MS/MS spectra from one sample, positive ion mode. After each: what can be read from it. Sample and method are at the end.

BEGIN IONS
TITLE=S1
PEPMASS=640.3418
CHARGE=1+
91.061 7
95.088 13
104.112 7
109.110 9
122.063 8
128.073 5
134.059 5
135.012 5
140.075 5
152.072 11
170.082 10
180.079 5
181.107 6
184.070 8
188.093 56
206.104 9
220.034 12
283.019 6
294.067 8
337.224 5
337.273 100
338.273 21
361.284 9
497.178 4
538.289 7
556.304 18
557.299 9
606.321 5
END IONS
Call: Likely formula C29H54NO12P ([M+H]+, ion C29H55NO12P+). Likely class: Glycerophospholipids. RT 372 s.
Peak assignments: 556.304: C28H47NO8P+; 497.178: C20H34O12P+; 337.273: C21H37O3+; 337.224: C16H33O7+; 206.104: C8H16NO5+; 188.093: C8H14NO4+; 181.107: C7H17O5+; 180.079: C6H15NO3P+; 170.082: C8H12NO3+
Structure candidates for C29H54NO12P [M+H]+, most likely first: CCCCCC=CCC=CCCCCCCCC(=O)OCC(O)COP(=O)(O)OCCNCC1(O)OCC(O)C(O)C1O 0.44; CCCCCC=CCC=CCCCCCCCC(=O)OC(CO)COP(=O)(O)OCCNCC1(O)OCC(O)C(O)C1O 0.27; Hexosyl LPE 18:2, CCCCCC=CCC=CCCCCCCCC(=O)OC(CO)COP(=O)(O)OCCNC1OC(CO)C(O)C(O)C1O 0.06; none of these 0.23

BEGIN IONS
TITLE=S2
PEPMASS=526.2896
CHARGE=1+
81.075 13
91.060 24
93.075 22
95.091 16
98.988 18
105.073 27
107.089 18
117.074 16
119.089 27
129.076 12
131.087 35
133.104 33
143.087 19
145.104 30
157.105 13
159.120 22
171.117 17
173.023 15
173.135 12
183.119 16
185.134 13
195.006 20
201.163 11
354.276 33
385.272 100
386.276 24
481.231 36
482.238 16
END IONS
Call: Level 3: LPE 22:6 | C27H44NO7P | [M+H]+. RT 381 s.
Peak assignments: 201.163: C15H21+; 195.006: C5H8O6P+; 185.134: C14H17+; 183.119: C14H15+; 171.117: C13H15+; 143.087: C11H11+

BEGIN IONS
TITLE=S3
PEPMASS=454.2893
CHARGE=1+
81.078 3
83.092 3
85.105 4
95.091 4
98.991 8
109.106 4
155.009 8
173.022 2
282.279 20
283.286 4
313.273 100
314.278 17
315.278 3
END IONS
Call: [M+H]+ of LPE 16:0, C21H44NO7P (rule-based lipid annotation). The spectrum gives chain length, not branching or attachment site. RT 391 s.
Peak assignments: 313.273: C19H37O3+; 282.279: C18H36NO+

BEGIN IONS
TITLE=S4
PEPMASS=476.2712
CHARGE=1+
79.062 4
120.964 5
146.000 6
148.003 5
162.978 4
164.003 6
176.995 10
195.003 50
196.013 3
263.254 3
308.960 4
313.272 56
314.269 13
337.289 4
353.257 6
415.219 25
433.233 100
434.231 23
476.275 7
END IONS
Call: C21H44NO7P, [M+Na]+: LPE 16:0 or an isomer (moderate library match). Class: lysophosphatidylethanolamine. RT 391 s.
Peak assignments: 476.275: C21H44NNaO7P+ precursor; 433.233: C19H39NaO7P+; 313.272: C19H37O3+; 195.003: C3H9NaO6P+; 146.000: C4H5NO3P+

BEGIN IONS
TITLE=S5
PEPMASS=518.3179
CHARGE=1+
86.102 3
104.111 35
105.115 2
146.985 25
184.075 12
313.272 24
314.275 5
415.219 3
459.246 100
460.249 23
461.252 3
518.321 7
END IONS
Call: Lipid LPC 16:0 (C24H50NO7P, [M+Na]+); chains and positions are not fixed. RT 396 s.
Peak assignments: 518.321: C24H50NNaO7P+ precursor; 459.246: C21H41NaO7P+; 146.985: C4H4O4P+

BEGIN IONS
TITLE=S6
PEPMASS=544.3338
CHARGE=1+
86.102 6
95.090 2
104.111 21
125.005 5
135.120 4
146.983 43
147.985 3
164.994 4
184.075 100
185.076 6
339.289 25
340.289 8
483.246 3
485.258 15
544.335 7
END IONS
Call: Ion formula C26H52NNaO7P+; adduct and structure open. RT 400 s.
Peak assignments: 544.335: C26H52NNaO7P+ precursor; 146.983: C2H5NaO4P+

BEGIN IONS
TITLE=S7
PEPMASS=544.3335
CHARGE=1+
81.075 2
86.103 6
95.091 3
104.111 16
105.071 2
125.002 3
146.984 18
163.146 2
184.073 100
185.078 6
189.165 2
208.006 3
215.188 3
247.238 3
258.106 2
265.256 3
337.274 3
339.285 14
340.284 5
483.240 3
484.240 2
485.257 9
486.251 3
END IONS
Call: Ion formula C26H52NNaO7P+; adduct and structure open. Likely class: Glycerophospholipids. RT 401 s.
Peak assignments: 339.285: C19H40NaO3+; 146.984: C4H4O4P+

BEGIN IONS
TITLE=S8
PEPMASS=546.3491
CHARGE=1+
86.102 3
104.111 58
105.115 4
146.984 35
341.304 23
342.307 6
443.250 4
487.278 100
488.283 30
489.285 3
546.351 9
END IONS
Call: C26H54NO7P, seen as [M+Na]+: LPC 18:0. RT 435 s.
Peak assignments: 546.351: C26H54NNaO7P+ precursor; 487.278: C23H45NaO7P+; 341.304: C21H41O3+; 146.984: C4H4O4P+

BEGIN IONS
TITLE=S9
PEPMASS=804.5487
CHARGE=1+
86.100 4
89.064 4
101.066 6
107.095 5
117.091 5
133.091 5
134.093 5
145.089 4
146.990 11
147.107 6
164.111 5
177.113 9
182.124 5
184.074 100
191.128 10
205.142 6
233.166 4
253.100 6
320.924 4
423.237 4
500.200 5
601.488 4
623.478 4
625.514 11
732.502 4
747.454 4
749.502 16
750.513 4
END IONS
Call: Fragments are those of a phosphatidylcholine. Mass fits PC 38:7, C46H78NO8P, as [M+H]+. RT 518 s.
Peak assignments: 749.502: C42H72NO8P+•; 732.502: C42H71NO7P+; 191.128: C9H19O4+; 184.074: C5H15NO4P+; 117.091: C6H13O2+

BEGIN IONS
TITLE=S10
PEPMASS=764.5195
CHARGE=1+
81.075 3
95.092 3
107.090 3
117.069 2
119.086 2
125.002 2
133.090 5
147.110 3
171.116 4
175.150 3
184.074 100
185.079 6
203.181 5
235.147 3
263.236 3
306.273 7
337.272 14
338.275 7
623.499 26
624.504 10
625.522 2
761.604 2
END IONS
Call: Ion formula C43H75NO8P+; adduct and structure open. Likely class: Glycerophospholipids. RT 519 s.
Peak assignments: 337.272: C21H37O3+; 203.181: C15H23+; 184.074: C5H15NO4P+

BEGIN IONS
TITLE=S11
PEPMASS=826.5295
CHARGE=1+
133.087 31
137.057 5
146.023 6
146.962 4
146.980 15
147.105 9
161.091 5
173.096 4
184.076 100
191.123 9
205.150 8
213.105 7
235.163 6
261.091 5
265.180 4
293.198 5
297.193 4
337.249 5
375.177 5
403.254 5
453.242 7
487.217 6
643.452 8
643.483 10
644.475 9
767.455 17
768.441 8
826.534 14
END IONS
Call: Ion formula C46H78NNaO8P+; adduct and structure open. Likely class: Glycerophospholipids. Another ion of the same compound would help confirm this. RT 524 s.
Peak assignments: 826.534: C46H78NNaO8P+ precursor; 261.091: C18H13O2+; 184.076: C12H10NO+; 173.096: C12H13O+; 137.057: C6H10NaO2+

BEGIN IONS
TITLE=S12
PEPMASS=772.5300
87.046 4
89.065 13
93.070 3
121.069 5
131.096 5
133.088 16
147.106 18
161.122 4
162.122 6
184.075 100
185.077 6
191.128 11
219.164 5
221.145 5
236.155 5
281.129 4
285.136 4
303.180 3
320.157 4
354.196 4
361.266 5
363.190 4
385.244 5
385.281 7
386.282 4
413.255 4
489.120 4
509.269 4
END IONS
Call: Unknown. RT 546 s.

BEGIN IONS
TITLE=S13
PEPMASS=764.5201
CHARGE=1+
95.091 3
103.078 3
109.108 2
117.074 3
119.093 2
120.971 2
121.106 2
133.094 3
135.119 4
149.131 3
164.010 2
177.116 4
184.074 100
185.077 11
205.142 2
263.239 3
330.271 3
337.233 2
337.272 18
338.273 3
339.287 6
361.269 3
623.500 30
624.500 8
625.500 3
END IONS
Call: Ion formula C43H75NO8P+; adduct and structure open. Likely class: Glycerophospholipids. RT 551 s.
Peak assignments: 339.287: C21H39O3+; 337.272: C21H37O3+; 184.074: C5H15NO4P+

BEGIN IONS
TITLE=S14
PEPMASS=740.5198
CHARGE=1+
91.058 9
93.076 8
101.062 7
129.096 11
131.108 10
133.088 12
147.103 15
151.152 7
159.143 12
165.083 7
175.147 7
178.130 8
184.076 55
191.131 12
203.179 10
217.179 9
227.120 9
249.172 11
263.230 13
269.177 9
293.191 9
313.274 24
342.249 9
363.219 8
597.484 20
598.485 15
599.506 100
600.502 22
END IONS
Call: Ion formula C41H75NO8P+; adduct and structure open. Likely class: Glycerophospholipids. RT 554 s.
Peak assignments: 600.502: C38H66NO4+; 599.506: C39H67O4+; 313.274: C19H37O3+; 293.191: C21H25O+; 269.177: C15H25O4+; 249.172: C15H23NO2+•; 217.179: C12H25O3+; 203.179: C15H23+; 191.131: C12H17NO+•; 184.076: C12H10NO+; 147.103: C7H15O3+; 131.108: C7H15O2+

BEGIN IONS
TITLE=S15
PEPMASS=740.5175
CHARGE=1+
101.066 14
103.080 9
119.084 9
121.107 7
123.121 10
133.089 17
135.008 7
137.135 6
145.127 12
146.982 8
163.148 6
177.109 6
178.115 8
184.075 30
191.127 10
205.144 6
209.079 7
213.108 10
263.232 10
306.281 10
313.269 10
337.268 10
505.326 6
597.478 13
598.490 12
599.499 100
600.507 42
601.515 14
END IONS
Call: Ion formula C41H75NO8P+; adduct and structure open. Likely class: Glycerophospholipids. RT 560 s.
Peak assignments: 306.281: C20H36NO+; 205.144: C10H21O4+; 191.127: C9H19O4+; 184.075: C5H15NO4P+; 163.148: C12H19+

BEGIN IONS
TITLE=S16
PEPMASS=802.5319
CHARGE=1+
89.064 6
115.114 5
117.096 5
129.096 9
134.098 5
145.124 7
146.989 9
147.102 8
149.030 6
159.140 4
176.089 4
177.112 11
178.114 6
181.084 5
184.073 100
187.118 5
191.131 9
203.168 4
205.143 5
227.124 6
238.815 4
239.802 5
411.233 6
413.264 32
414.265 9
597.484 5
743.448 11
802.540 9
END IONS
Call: Level 3: PC 38:8 | C46H76NO8P | [M+H]+. RT 574 s.
Peak assignments: 802.540: C46H77NO8P+ precursor; 205.143: C10H21O4+; 184.073: C5H15NO4P+; 147.102: C7H15O3+; 134.098: C9H12N+

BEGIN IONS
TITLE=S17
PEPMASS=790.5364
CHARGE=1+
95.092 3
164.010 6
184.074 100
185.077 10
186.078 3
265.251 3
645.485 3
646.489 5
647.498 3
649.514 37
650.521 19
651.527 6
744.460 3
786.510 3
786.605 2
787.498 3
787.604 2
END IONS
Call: Ion formula C45H77NO8P+; adduct and structure open. Likely class: Glycerophospholipids. RT 575 s.
Peak assignments: 184.074: C5H15NO4P+; 164.010: C4H7NO4P+

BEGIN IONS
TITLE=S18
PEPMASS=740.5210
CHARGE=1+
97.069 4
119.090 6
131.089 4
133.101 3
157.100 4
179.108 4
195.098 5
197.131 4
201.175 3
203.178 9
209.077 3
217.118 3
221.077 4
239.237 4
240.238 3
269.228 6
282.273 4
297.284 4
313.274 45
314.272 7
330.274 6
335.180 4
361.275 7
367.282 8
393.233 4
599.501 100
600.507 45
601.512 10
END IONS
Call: Level 3: PE 36:4 | C41H74NO8P | [M+H]+. Sum composition; the individual chains are not resolved. RT 788 s.
Peak assignments: 599.501: C39H67O4+; 361.275: C23H37O3+; 314.272: C18H36NO3+; 313.274: C19H37O3+; 269.228: C20H29+; 179.108: C11H15O2+; 157.100: C12H13+

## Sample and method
Organism or sample type: Mus musculus
Acquired on: maXis 4G
Sample metadata: material: gallbladder; extract: methanol-water (7:3); treatment: taurocholic acid gavage
Dataset: Bile acids gavage experiment
Tags: bile acids, mice
